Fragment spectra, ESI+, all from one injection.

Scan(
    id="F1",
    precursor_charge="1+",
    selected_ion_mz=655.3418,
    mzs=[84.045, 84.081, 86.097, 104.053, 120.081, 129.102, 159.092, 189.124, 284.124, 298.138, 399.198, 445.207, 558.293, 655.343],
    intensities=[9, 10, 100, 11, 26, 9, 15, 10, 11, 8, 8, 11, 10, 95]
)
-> C31H48N6NaO8+; most likely C31H48N6O8 as [M+Na]+. No structure assigned. Likely class: Polypeptides. This ion alone may not settle the call. Estimated probability 0.91. Retention time: 5.9 min.
Peak formulas, by exact mass: m/z 84.045 C4H6NO+; m/z 84.081 C5H10N+; m/z 86.097 C5H12N+; m/z 120.081 C8H10N+; m/z 129.102 C6H13N2O+; m/z 159.092 C10H11N2+; m/z 189.124 C8H17N2O3+; m/z 298.138 C11H21N3NaO5+; m/z 655.343 C31H48N6NaO8+ precursor

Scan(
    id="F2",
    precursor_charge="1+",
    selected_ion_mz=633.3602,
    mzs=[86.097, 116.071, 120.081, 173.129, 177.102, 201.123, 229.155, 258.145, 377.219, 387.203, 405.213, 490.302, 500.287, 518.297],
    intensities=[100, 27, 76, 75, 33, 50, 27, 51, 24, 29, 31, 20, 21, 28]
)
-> C31H49N6O8+; most likely C31H48N6O8 as [M+H]+. No structure assigned. Estimated probability 0.99. Retention time: 5.9 min.
Peak formulas, by exact mass: m/z 86.097 C5H12N+; m/z 116.071 C5H10NO2+; m/z 120.081 C8H10N+; m/z 173.129 C8H17N2O2+; m/z 177.102 C10H13N2O+; m/z 201.123 C9H17N2O3+; m/z 229.155 C11H21N2O3+; m/z 258.145 C11H20N3O4+; m/z 405.213 C20H29N4O5+; m/z 490.302 C25H40N5O5+; m/z 500.287 C26H38N5O5+; m/z 518.297 C26H40N5O6+

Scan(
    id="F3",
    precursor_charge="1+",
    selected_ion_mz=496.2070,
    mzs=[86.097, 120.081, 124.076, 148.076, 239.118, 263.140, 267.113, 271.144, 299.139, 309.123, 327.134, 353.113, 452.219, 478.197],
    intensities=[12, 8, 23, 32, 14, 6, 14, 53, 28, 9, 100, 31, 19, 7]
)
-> C26H30N3O7+; most likely C26H29N3O7 as [M+H]+. No structure assigned. Estimated probability 0.91. Retention time: 6.0 min.
Peak formulas, by exact mass: m/z 86.097 C5H12N+; m/z 120.081 C8H10N+; m/z 124.076 C7H10NO+; m/z 148.076 C9H10NO+; m/z 239.118 C15H15N2O+; m/z 263.140 C14H19N2O3+; m/z 267.113 C16H15N2O2+; m/z 271.144 C16H19N2O2+; m/z 299.139 C17H19N2O3+; m/z 309.123 C18H17N2O3+; m/z 327.134 C18H19N2O4+; m/z 353.113 C19H17N2O5+; m/z 452.219 C25H30N3O5+; m/z 478.197 C26H28N3O6+

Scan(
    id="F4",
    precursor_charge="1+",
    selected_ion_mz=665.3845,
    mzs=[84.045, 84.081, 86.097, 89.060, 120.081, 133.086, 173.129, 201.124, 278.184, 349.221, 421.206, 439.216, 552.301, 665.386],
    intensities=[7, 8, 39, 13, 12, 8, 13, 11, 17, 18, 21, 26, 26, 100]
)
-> C30H54N6NaO9+; most likely C30H54N6O9 as [M+Na]+. No structure assigned. This ion alone may not settle the call. Estimated probability 0.92. Retention time: 6.0 min.
Peak formulas, by exact mass: m/z 84.045 C4H6NO+; m/z 84.081 C5H10N+; m/z 86.097 C5H12N+; m/z 89.060 C4H9O2+; m/z 120.081 C8H10N+; m/z 133.086 C6H13O3+; m/z 173.129 C8H17N2O2+; m/z 201.124 C9H17N2O3+; m/z 278.184 C13H25N3NaO2+; m/z 552.301 C24H43N5NaO8+; m/z 665.386 C30H54N6NaO9+ precursor

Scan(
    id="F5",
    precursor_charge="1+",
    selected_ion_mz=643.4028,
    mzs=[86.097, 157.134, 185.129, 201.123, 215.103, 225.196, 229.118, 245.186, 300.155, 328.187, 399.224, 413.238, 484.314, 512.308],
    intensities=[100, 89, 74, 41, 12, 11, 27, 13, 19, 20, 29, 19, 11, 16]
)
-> C30H55N6O9+; most likely C30H54N6O9 as [M+H]+. No structure assigned. Estimated probability 0.99. Retention time: 6.0 min.
Peak formulas, by exact mass: m/z 86.097 C5H12N+; m/z 157.134 C8H17N2O+; m/z 185.129 C9H17N2O2+; m/z 201.123 C9H17N2O3+; m/z 215.103 C9H15N2O4+; m/z 225.196 C13H25N2O+; m/z 229.118 C10H17N2O4+; m/z 245.186 C12H25N2O3+; m/z 300.155 C13H22N3O5+; m/z 328.187 C15H26N3O5+; m/z 399.224 C18H31N4O6+; m/z 413.238 C19H33N4O6+; m/z 484.314 C23H42N5O6+; m/z 512.308 C24H42N5O7+

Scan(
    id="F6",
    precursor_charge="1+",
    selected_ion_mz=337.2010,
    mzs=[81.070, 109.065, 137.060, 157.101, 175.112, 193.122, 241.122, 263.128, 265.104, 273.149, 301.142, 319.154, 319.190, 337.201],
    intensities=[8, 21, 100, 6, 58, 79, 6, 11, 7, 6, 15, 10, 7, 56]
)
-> Best ion formula, uncertain: C19H29O5+. Estimated probability 0.80. Retention time: 6.1 min.
Peak formulas, by exact mass: m/z 81.070 C6H9+; m/z 109.065 C7H9O+; m/z 137.060 C8H9O2+; m/z 157.101 C12H13+; m/z 175.112 C12H15O+; m/z 193.122 C12H17O2+; m/z 241.122 C16H17O2+; m/z 263.128 C15H19O4+; m/z 273.149 C17H21O3+; m/z 319.190 C19H27O4+; m/z 337.201 C19H29O5+ precursor

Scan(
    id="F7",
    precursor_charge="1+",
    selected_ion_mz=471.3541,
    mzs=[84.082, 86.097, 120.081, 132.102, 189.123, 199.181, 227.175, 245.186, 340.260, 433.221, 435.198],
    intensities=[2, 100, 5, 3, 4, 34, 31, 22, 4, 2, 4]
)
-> C24H47N4O5+; most likely C24H46N4O5 as [M+H]+. No structure assigned. Estimated probability 0.98. Retention time: 6.1 min.
Peak formulas, by exact mass: m/z 86.097 C5H12N+; m/z 120.081 C8H10N+; m/z 199.181 C11H23N2O+; m/z 227.175 C12H23N2O2+; m/z 245.186 C12H25N2O3+

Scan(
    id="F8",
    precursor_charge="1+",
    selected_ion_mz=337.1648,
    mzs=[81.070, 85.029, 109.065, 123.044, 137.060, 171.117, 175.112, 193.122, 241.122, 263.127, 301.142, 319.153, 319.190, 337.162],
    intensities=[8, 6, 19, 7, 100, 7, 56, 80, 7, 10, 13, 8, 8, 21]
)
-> C18H25O6+; most likely C18H24O6 as [M+H]+. No structure assigned. Estimated probability 0.77. Retention time: 6.1 min.
Peak formulas, by exact mass: m/z 81.070 C6H9+; m/z 85.029 C4H5O2+; m/z 109.065 C7H9O+; m/z 123.044 C7H7O2+; m/z 137.060 C8H9O2+; m/z 171.117 C13H15+; m/z 175.112 C12H15O+; m/z 193.122 C12H17O2+; m/z 241.122 C16H17O2+; m/z 263.127 C15H19O4+; m/z 319.153 C18H23O5+; m/z 337.162 C18H25O6+ precursor

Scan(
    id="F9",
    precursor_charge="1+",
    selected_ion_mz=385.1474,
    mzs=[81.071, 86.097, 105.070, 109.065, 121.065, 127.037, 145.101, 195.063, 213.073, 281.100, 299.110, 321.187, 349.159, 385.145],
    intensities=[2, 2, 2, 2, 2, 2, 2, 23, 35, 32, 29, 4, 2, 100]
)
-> C16H26NaO9+; most likely C16H26O9 as [M+Na]+. No structure assigned. Estimated probability 0.97. Retention time: 6.1 min.
Peak formulas, by exact mass: m/z 81.071 C6H9+; m/z 105.070 C8H9+; m/z 109.065 C7H9O+; m/z 121.065 C8H9O+; m/z 127.037 C4H8NaO3+; m/z 145.101 C11H13+; m/z 195.063 C8H12NaO4+; m/z 213.073 C8H14NaO5+; m/z 281.100 C12H18NaO6+; m/z 299.110 C12H20NaO7+; m/z 385.145 C16H26NaO9+ precursor
Structure candidates for C16H26O9 [M+Na]+, most likely first: CC(O)CC(=O)OC(C)CC(=O)OC(C)CC(=O)OC(C)CC(=O)O 46%; CCC(O)C(=O)OC(CC)C(=O)OC(CC)C(=O)OC(CC)C(=O)O 4%; other 50%

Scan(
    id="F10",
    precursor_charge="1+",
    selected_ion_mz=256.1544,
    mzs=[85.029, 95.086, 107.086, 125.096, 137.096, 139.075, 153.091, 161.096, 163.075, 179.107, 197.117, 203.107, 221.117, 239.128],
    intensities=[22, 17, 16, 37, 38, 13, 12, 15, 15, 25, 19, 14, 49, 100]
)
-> C13H22NO4+; most likely C13H18O4 as [M+NH4]+. No structure assigned. Estimated probability 0.99. Retention time: 6.1 min.
Peak formulas, by exact mass: m/z 85.029 C4H5O2+; m/z 95.086 C7H11+; m/z 107.086 C8H11+; m/z 125.096 C8H13O+; m/z 137.096 C9H13O+; m/z 139.075 C8H11O2+; m/z 153.091 C9H13O2+; m/z 161.096 C11H13O+; m/z 163.075 C10H11O2+; m/z 179.107 C11H15O2+; m/z 197.117 C11H17O3+; m/z 203.107 C13H15O2+; m/z 221.117 C13H17O3+; m/z 239.128 C13H19O4+

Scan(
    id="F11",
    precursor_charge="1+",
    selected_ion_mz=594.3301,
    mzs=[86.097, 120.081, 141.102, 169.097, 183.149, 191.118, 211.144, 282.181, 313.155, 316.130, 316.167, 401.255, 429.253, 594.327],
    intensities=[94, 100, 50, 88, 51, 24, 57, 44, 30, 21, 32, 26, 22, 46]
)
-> C32H44N5O6+; most likely C32H43N5O6 as [M+H]+. No structure assigned. Estimated probability 0.99. Retention time: 6.2 min.
Peak formulas, by exact mass: m/z 86.097 C5H12N+; m/z 120.081 C8H10N+; m/z 141.102 C7H13N2O+; m/z 169.097 C8H13N2O2+; m/z 183.149 C10H19N2O+; m/z 191.118 C11H15N2O+; m/z 211.144 C11H19N2O2+; m/z 282.181 C14H24N3O3+; m/z 313.155 C18H21N2O3+; m/z 316.130 C16H18N3O4+; m/z 401.255 C22H33N4O3+; m/z 594.327 C32H44N5O6+ precursor

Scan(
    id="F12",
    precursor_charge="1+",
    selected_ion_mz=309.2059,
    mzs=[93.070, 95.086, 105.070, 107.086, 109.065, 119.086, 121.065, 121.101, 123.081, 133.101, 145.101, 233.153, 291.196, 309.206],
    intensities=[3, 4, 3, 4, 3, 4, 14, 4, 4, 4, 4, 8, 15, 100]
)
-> Ion formula C18H29O4+; adduct and structure open. Estimated probability 0.98. Retention time: 6.2 min.
Peak formulas, by exact mass: m/z 93.070 C7H9+; m/z 95.086 C7H11+; m/z 105.070 C8H9+; m/z 107.086 C8H11+; m/z 109.065 C7H9O+; m/z 119.086 C9H11+; m/z 121.065 C8H9O+; m/z 121.101 C9H13+; m/z 123.081 C8H11O+; m/z 133.101 C10H13+; m/z 145.101 C11H13+; m/z 233.153 C15H21O2+; m/z 291.196 C18H27O3+; m/z 309.206 C18H29O4+ precursor

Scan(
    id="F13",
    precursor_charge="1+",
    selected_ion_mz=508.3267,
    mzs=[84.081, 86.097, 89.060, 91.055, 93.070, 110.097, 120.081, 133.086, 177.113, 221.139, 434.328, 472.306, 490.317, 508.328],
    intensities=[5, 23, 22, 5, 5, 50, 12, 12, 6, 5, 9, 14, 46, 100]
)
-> Ion formula C28H46NO7+; adduct and structure open. Estimated probability 0.99. Retention time: 6.3 min.
Peak formulas, by exact mass: m/z 84.081 C5H10N+; m/z 86.097 C5H12N+; m/z 91.055 C7H7+; m/z 93.070 C7H9+; m/z 110.097 C7H12N+; m/z 120.081 C8H10N+; m/z 434.328 C26H44NO4+; m/z 472.306 C28H42NO5+; m/z 490.317 C28H44NO6+; m/z 508.328 C28H46NO7+ precursor

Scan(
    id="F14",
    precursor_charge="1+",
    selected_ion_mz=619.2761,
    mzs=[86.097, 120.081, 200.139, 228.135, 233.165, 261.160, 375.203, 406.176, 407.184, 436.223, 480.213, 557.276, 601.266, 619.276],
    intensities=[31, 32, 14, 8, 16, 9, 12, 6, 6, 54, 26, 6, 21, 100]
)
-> C33H39N4O8+; most likely C33H38N4O8 as [M+H]+. No structure assigned. Estimated probability 0.98. Retention time: 6.3 min.
Peak formulas, by exact mass: m/z 86.097 C5H12N+; m/z 120.081 C8H10N+; m/z 200.139 C9H18N3O2+; m/z 228.135 C10H18N3O3+; m/z 233.165 C14H21N2O+; m/z 261.160 C15H21N2O2+; m/z 406.176 C23H24N3O4+; m/z 436.223 C25H30N3O4+; m/z 480.213 C26H30N3O6+; m/z 557.276 C32H37N4O5+; m/z 601.266 C33H37N4O7+; m/z 619.276 C33H39N4O8+ precursor

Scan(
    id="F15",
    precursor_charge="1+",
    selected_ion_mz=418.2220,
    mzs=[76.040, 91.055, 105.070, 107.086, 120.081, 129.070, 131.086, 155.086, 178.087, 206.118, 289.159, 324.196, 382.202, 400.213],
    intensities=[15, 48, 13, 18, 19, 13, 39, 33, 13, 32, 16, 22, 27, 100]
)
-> Ion formula C23H32NO6+; adduct and structure open. Estimated probability 0.99. Retention time: 6.3 min.
Peak formulas, by exact mass: m/z 76.040 C2H6NO2+; m/z 91.055 C7H7+; m/z 105.070 C8H9+; m/z 107.086 C8H11+; m/z 120.081 C8H10N+; m/z 129.070 C10H9+; m/z 131.086 C10H11+; m/z 155.086 C12H11+; m/z 178.087 C10H12NO2+; m/z 206.118 C12H16NO2+; m/z 289.159 C21H21O+; m/z 324.196 C21H26NO2+; m/z 382.202 C23H28NO4+; m/z 400.213 C23H30NO5+

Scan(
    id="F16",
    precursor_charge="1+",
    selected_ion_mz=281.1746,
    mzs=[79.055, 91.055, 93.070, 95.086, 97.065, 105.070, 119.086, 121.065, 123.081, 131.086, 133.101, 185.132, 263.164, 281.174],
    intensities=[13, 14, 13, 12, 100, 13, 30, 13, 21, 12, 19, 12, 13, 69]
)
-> C16H25O4+; most likely C16H24O4 as [M+H]+. No structure assigned. Estimated probability 0.74. Retention time: 6.4 min.
Peak formulas, by exact mass: m/z 79.055 C6H7+; m/z 91.055 C7H7+; m/z 93.070 C7H9+; m/z 95.086 C7H11+; m/z 97.065 C6H9O+; m/z 105.070 C8H9+; m/z 119.086 C9H11+; m/z 121.065 C8H9O+; m/z 123.081 C8H11O+; m/z 131.086 C10H11+; m/z 133.101 C10H13+; m/z 185.132 C14H17+; m/z 263.164 C16H23O3+; m/z 281.174 C16H25O4+ precursor
Structure candidates for C16H24O4 [M+H]+, most likely first: CC1CCCC=CC2CC(O)CC2C(O)C=CC(=O)O1 10%; C=C1C(C)OC2OC3(C)CCC4C(C)CCC1C24OO3 10%; CC1CCC2C(C)C(=O)CC3OC4(C)CCC1C32OO4 5%; other 75%

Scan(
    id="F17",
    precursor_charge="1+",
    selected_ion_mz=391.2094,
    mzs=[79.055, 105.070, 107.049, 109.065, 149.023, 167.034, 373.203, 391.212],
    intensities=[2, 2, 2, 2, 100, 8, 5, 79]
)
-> C22H31O6+ fits the precursor and fragments; [M+H]+ of C22H30O6. Structure not assigned. Retention time: 6.4 min.
Peak formulas, by exact mass: m/z 149.023 C8H5O3+; m/z 167.034 C8H7O4+; m/z 373.203 C22H29O5+; m/z 391.212 C22H31O6+ precursor

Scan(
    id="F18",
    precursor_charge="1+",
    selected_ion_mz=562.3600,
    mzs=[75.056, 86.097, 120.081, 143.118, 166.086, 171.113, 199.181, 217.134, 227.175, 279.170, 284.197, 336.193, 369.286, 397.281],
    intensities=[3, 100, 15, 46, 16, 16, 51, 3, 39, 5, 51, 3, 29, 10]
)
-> C29H48N5O6+; most likely C29H47N5O6 as [M+H]+. No structure assigned. Likely class: Polypeptides. Estimated probability 1.00. Retention time: 6.4 min.
Peak formulas, by exact mass: m/z 86.097 C5H12N+; m/z 120.081 C8H10N+; m/z 143.118 C7H15N2O+; m/z 166.086 C9H12NO2+; m/z 171.113 C8H15N2O2+; m/z 199.181 C11H23N2O+; m/z 227.175 C12H23N2O2+; m/z 279.170 C15H23N2O3+; m/z 284.197 C14H26N3O3+; m/z 369.286 C19H37N4O3+; m/z 397.281 C20H37N4O4+
Structure candidates for C29H47N5O6 [M+H]+, most likely first: CC(C)CC(N)C(=O)NC(CC(C)C)C(=O)NCC(=O)NC(CC(C)C)C(=O)NC(Cc1ccccc1)C(=O)O (in silico) 8%; CCC(C)C(N)C(=O)NC(CC(C)C)C(=O)NCC(=O)NC(CC(C)C)C(=O)NC(Cc1ccccc1)C(=O)O (in silico) 3%; other 89%

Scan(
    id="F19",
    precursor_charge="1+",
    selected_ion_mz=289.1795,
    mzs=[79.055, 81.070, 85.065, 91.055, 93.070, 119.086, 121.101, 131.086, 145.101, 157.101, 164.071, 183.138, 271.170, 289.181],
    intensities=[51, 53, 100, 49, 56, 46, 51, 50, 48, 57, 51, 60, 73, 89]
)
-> Ion formula C18H25O3+; adduct and structure open. Estimated probability 1.00. Retention time: 6.4 min.
Peak formulas, by exact mass: m/z 79.055 C6H7+; m/z 81.070 C6H9+; m/z 85.065 C5H9O+; m/z 91.055 C7H7+; m/z 93.070 C7H9+; m/z 119.086 C9H11+; m/z 121.101 C9H13+; m/z 131.086 C10H11+; m/z 145.101 C11H13+; m/z 157.101 C12H13+; m/z 183.138 C11H19O2+; m/z 271.170 C18H23O2+; m/z 289.181 C18H25O3+ precursor

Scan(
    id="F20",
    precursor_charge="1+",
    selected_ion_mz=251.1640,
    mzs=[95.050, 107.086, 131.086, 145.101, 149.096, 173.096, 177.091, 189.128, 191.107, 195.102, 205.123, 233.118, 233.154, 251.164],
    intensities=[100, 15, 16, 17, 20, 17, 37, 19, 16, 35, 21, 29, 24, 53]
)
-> C15H23O3+; most likely C15H22O3 as [M+H]+. No structure assigned. Estimated probability 0.77. Retention time: 6.4 min.
Peak formulas, by exact mass: m/z 95.050 C6H7O+; m/z 107.086 C8H11+; m/z 131.086 C10H11+; m/z 145.101 C11H13+; m/z 149.096 C10H13O+; m/z 173.096 C12H13O+; m/z 177.091 C11H13O2+; m/z 189.128 C13H17O+; m/z 191.107 C12H15O2+; m/z 195.102 C11H15O3+; m/z 205.123 C13H17O2+; m/z 233.154 C15H21O2+; m/z 251.164 C15H23O3+ precursor

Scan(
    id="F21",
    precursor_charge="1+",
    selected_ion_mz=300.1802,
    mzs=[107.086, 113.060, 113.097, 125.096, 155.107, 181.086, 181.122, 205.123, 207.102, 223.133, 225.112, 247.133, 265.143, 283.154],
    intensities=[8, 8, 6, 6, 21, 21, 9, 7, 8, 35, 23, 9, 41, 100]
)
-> C15H26NO5+; most likely C15H22O5 as [M+NH4]+. No structure assigned. Estimated probability 0.99. Retention time: 6.5 min.
Peak formulas, by exact mass: m/z 107.086 C8H11+; m/z 113.060 C6H9O2+; m/z 113.097 C7H13O+; m/z 125.096 C8H13O+; m/z 155.107 C9H15O2+; m/z 181.086 C10H13O3+; m/z 181.122 C11H17O2+; m/z 205.123 C13H17O2+; m/z 207.102 C12H15O3+; m/z 223.133 C13H19O3+; m/z 225.112 C12H17O4+; m/z 247.133 C15H19O3+; m/z 265.143 C15H21O4+; m/z 283.154 C15H23O5+

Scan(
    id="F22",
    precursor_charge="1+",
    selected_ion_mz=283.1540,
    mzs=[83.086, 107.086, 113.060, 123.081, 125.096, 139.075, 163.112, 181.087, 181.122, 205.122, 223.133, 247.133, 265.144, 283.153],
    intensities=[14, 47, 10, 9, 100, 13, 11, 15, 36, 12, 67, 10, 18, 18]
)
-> Ion formula C15H23O5+; adduct and structure open. Estimated probability 1.00. Retention time: 6.5 min.
Peak formulas, by exact mass: m/z 83.086 C6H11+; m/z 107.086 C8H11+; m/z 113.060 C6H9O2+; m/z 123.081 C8H11O+; m/z 125.096 C8H13O+; m/z 139.075 C8H11O2+; m/z 163.112 C11H15O+; m/z 181.087 C10H13O3+; m/z 181.122 C11H17O2+; m/z 205.122 C13H17O2+; m/z 223.133 C13H19O3+; m/z 247.133 C15H19O3+; m/z 265.144 C15H21O4+; m/z 283.153 C15H23O5+ precursor

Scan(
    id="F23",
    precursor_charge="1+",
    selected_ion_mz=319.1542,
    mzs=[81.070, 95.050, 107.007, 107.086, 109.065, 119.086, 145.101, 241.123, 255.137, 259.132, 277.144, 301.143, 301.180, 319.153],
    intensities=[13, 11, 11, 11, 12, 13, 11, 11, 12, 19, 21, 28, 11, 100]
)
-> Ion formula C18H23O5+; adduct and structure open. Estimated probability 0.99. Retention time: 6.5 min.
Peak formulas, by exact mass: m/z 81.070 C6H9+; m/z 95.050 C6H7O+; m/z 107.086 C8H11+; m/z 109.065 C7H9O+; m/z 119.086 C9H11+; m/z 145.101 C11H13+; m/z 241.123 C16H17O2+; m/z 255.137 C17H19O2+; m/z 259.132 C16H19O3+; m/z 277.144 C16H21O4+; m/z 301.143 C18H21O4+; m/z 319.153 C18H23O5+ precursor
Structure candidates for C18H22O5 [M+H]+, most likely first: Laurycolactone A, CC1=CC(=O)C2(C)C1CC(=O)C1(C)C3C(=O)OC(C3C)C(O)C21 12%; 3-hydroxy-5,17-dioxo-4,5-secoestra-2,10-diene-3-oic acid, CC12CCC3C(=CC=C(O)C(=O)O)C(=O)CCC3C1CCC2=O 3%; other 85%

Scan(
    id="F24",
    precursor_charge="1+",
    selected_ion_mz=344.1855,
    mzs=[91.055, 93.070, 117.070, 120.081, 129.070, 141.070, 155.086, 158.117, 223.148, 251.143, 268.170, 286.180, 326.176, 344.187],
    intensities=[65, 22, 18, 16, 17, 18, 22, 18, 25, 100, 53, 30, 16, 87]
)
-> Ion formula C20H26NO4+; adduct and structure open. Estimated probability 0.99. Retention time: 6.5 min.
Peak formulas, by exact mass: m/z 91.055 C7H7+; m/z 93.070 C7H9+; m/z 117.070 C9H9+; m/z 120.081 C8H10N+; m/z 129.070 C10H9+; m/z 141.070 C11H9+; m/z 155.086 C12H11+; m/z 158.117 C8H16NO2+; m/z 223.148 C17H19+; m/z 251.143 C18H19O+; m/z 268.170 C18H22NO+; m/z 286.180 C18H24NO2+; m/z 326.176 C20H24NO3+; m/z 344.187 C20H26NO4+ precursor

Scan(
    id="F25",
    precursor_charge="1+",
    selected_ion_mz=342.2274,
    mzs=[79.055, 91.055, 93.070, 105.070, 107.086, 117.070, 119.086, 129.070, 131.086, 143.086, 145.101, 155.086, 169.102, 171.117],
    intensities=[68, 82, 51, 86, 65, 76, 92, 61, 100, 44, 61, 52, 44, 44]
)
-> C18H32NO5+; most likely C18H28O5 as [M+NH4]+. No structure assigned. Estimated probability 0.99. Retention time: 6.5 min.
Peak formulas, by exact mass: m/z 79.055 C6H7+; m/z 91.055 C7H7+; m/z 93.070 C7H9+; m/z 105.070 C8H9+; m/z 107.086 C8H11+; m/z 117.070 C9H9+; m/z 119.086 C9H11+; m/z 129.070 C10H9+; m/z 131.086 C10H11+; m/z 143.086 C11H11+; m/z 145.101 C11H13+; m/z 155.086 C12H11+; m/z 169.102 C13H13+; m/z 171.117 C13H15+

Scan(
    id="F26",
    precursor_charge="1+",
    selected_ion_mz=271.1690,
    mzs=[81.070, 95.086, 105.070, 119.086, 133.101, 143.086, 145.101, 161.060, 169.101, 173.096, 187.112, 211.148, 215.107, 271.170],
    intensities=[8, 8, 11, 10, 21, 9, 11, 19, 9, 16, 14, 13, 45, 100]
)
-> Ion formula C18H23O2+; adduct and structure open. Estimated probability 0.99. Retention time: 6.6 min.
Peak formulas, by exact mass: m/z 81.070 C6H9+; m/z 95.086 C7H11+; m/z 105.070 C8H9+; m/z 119.086 C9H11+; m/z 133.101 C10H13+; m/z 143.086 C11H11+; m/z 145.101 C11H13+; m/z 161.060 C10H9O2+; m/z 169.101 C13H13+; m/z 173.096 C12H13O+; m/z 187.112 C13H15O+; m/z 211.148 C16H19+; m/z 215.107 C14H15O2+; m/z 271.170 C18H23O2+ precursor

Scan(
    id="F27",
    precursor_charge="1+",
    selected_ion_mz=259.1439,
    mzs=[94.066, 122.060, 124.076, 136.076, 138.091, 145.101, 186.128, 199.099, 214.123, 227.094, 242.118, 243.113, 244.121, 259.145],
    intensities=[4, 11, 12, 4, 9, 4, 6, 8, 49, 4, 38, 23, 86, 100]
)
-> C15H19N2O2+; most likely C15H18N2O2 as [M+H]+. No structure assigned. Estimated probability 0.90. Retention time: 6.6 min.
Peak formulas, by exact mass: m/z 94.066 C6H8N+; m/z 122.060 C7H8NO+; m/z 124.076 C7H10NO+; m/z 136.076 C8H10NO+; m/z 138.091 C8H12NO+; m/z 145.101 C11H13+; m/z 186.128 C13H16N+; m/z 214.123 C14H16NO+; m/z 242.118 C15H16NO2+; m/z 243.113 C14H15N2O2+; m/z 244.121 C14H16N2O2+•; m/z 259.145 C15H19N2O2+ precursor

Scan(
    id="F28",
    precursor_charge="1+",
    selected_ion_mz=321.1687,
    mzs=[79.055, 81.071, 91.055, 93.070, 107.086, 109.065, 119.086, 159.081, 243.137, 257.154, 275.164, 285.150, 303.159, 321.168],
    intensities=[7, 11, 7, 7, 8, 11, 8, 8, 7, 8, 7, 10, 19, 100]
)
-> Not annotated. Retention time: 6.6 min.

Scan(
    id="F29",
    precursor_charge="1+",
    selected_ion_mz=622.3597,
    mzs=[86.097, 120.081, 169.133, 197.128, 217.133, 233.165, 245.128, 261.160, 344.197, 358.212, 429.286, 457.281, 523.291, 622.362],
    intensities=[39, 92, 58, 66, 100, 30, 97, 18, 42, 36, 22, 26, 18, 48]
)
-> C34H48N5O6+; most likely C34H47N5O6 as [M+H]+. No structure assigned. Estimated probability 0.99. Retention time: 6.7 min.
Peak formulas, by exact mass: m/z 86.097 C5H12N+; m/z 120.081 C8H10N+; m/z 169.133 C9H17N2O+; m/z 197.128 C10H17N2O2+; m/z 217.133 C13H17N2O+; m/z 233.165 C14H21N2O+; m/z 245.128 C14H17N2O2+; m/z 261.160 C15H21N2O2+; m/z 344.197 C19H26N3O3+; m/z 358.212 C20H28N3O3+; m/z 429.286 C24H37N4O3+; m/z 457.281 C25H37N4O4+; m/z 523.291 C29H39N4O5+; m/z 622.362 C34H48N5O6+ precursor

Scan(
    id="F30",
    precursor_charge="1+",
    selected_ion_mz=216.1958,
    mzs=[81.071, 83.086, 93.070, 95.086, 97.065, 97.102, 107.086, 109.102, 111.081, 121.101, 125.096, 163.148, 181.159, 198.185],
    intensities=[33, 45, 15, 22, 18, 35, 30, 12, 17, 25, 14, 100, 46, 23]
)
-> Ion formula C12H26NO2+; adduct and structure open. Estimated probability 1.00. Retention time: 6.7 min.
Peak formulas, by exact mass: m/z 81.071 C6H9+; m/z 83.086 C6H11+; m/z 93.070 C7H9+; m/z 95.086 C7H11+; m/z 97.065 C6H9O+; m/z 97.102 C7H13+; m/z 107.086 C8H11+; m/z 109.102 C8H13+; m/z 111.081 C7H11O+; m/z 121.101 C9H13+; m/z 163.148 C12H19+; m/z 181.159 C12H21O+; m/z 198.185 C12H24NO+

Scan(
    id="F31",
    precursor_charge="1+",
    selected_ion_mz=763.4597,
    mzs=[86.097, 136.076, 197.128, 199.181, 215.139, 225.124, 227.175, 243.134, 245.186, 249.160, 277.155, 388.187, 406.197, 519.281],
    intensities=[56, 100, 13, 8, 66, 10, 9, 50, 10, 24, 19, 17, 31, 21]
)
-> C38H63N6O10+; most likely C38H62N6O10 as [M+H]+. No structure assigned. Estimated probability 0.99. Retention time: 6.7 min.
Peak formulas, by exact mass: m/z 86.097 C5H12N+; m/z 136.076 C8H10NO+; m/z 197.128 C10H17N2O2+; m/z 199.181 C11H23N2O+; m/z 215.139 C10H19N2O3+; m/z 225.124 C11H17N2O3+; m/z 227.175 C12H23N2O2+; m/z 243.134 C11H19N2O4+; m/z 245.186 C12H25N2O3+; m/z 249.160 C14H21N2O2+; m/z 277.155 C15H21N2O3+; m/z 388.187 C20H26N3O5+; m/z 406.197 C20H28N3O6+; m/z 519.281 C26H39N4O7+

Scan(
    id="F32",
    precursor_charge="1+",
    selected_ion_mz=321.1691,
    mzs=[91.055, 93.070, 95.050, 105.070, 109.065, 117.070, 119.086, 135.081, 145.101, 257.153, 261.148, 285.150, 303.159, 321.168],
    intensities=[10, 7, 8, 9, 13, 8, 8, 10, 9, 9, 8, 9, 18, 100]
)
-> No annotation. Retention time: 6.7 min.

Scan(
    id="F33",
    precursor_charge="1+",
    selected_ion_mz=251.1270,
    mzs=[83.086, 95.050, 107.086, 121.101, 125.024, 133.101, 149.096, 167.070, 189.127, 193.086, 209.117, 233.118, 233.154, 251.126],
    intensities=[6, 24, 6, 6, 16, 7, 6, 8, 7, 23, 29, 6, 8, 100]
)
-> Not annotated. Retention time: 6.8 min.

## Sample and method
Study organism: Lingulodinium
Instrument: Q Exactive
Study design: Environmental metabolomics of seawater dissolved organic matter and sea spray aerosol collected during a spring dinoflagellate red tide at a coastal pier. Samples were taken on successive days to follow changes over the bloom.
Setting: coastal pier, red tide bloom
Material: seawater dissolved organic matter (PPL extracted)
Method: positive mode
Data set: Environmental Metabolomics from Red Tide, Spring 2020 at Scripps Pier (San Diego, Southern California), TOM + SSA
